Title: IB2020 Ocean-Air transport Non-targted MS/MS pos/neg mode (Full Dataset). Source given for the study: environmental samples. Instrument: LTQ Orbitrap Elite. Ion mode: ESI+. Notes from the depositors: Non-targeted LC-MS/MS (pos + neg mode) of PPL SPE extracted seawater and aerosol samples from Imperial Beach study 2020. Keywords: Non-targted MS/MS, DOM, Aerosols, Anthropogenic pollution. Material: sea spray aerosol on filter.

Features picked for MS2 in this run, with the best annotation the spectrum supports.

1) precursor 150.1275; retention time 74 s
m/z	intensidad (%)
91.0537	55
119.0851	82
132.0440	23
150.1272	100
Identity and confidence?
Ion formula C10H16N+; adduct and structure open. Likely class: Benzene and substituted derivatives.
Fragment ions: m/z 150.1272 precursor; m/z 119.0851 C9H11+ loss of CH5N; m/z 91.0537 C7H7+ loss of C3H9N

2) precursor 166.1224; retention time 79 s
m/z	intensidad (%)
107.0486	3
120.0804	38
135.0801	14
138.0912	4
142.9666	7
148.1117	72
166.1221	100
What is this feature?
Ion formula C10H16NO+; adduct and structure open.
Fragment ions: m/z 166.1221 precursor; m/z 148.1117 C10H14N+ loss of H2O; m/z 138.0912 C8H12NO+ loss of C2H4; m/z 135.0801 C9H11O+ loss of CH5N; m/z 120.0804 C8H10N+ loss of C2H6O

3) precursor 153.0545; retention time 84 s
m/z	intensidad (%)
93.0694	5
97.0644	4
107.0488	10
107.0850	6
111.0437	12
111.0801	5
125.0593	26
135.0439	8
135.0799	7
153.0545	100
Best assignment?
Ion formula C8H9O3+; adduct and structure open.
Fragment ions: m/z 153.0545 precursor; m/z 135.0439 C8H7O2+ loss of H2O; m/z 125.0593 C7H9O2+ loss of CO; m/z 111.0437 C6H7O2+ loss of C2H2O; m/z 107.0488 C7H7O+ loss of CH2O2; m/z 97.0644 C6H9O+ loss of C2O2

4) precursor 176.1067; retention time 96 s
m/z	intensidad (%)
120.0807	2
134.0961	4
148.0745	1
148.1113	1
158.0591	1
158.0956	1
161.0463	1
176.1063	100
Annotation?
Ion formula C11H14NO+; adduct and structure open.
Fragment ions: m/z 176.1063 precursor; m/z 158.0956 C11H12N+ loss of H2O; m/z 148.1113 C10H14N+ loss of CO; m/z 148.0745 C9H10NO+ loss of C2H4; m/z 134.0961 C9H12N+ loss of C2H2O; m/z 120.0807 C8H10N+ loss of C3H4O

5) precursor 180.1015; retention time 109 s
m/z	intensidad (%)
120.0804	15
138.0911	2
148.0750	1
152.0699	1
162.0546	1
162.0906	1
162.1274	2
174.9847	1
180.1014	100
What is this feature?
Ion formula C10H14NO2+; adduct and structure open.
Fragment ions: m/z 180.1014 precursor; m/z 162.0906 C10H12NO+ loss of H2O; m/z 152.0699 C8H10NO2+ loss of C2H4; m/z 148.0750 C9H10NO+ loss of CH4O; m/z 138.0911 C8H12NO+ loss of C2H2O; m/z 120.0804 C8H10N+ loss of C2H4O2

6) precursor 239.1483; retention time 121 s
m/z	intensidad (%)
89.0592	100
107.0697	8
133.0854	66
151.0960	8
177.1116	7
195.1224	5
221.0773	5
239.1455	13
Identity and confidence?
Ion formula C10H23O6+; adduct and structure open. Likely class: Organooxygen compounds. Possibly formed in the source.
Fragment ions: m/z 239.1455 precursor; m/z 195.1224 C8H19O5+ loss of C2H4O; m/z 177.1116 C8H17O4+ loss of C2H6O2; m/z 151.0960 C6H15O4+ loss of C4H8O2; m/z 133.0854 C6H13O3+ loss of C4H10O3; m/z 107.0697 C4H11O3+ loss of C6H12O3; m/z 89.0592 C4H9O2+ loss of C6H14O4

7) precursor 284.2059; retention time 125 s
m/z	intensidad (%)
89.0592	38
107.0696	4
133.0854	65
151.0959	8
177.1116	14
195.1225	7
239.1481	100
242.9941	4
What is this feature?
Likely formula C12H26O6 ([M+NH4]+, ion C12H30NO6+). Likely class: Organooxygen compounds.
Chance of each structure for C12H26O6 [M+NH4]+: 3,6,9,12,15-Pentaoxaheptadecan-1-ol, CCOCCOCCOCCOCCOCCO: 52%; not listed: 48%
Fragment ions: m/z 239.1481 C10H23O6+ loss of C2H7N; m/z 195.1225 C8H19O5+ loss of C4H11NO; m/z 151.0959 C6H15O4+ loss of C6H15NO2; m/z 133.0854 C6H13O3+ loss of C6H17NO3; m/z 89.0592 C4H9O2+ loss of C8H21NO4

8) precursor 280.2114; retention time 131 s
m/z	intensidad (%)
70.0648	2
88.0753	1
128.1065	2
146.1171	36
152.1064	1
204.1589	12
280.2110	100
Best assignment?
Likely formula C13H29NO5 ([M+H]+, ion C13H30NO5+).
Fragment ions: m/z 280.2110 precursor; m/z 204.1589 C10H22NO3+ loss of C3H8O2; m/z 146.1171 C7H16NO2+ loss of C6H14O3; m/z 128.1065 C7H14NO+ loss of C6H16O4; m/z 88.0753 C4H10NO+ loss of C9H20O4; m/z 70.0648 C4H8N+
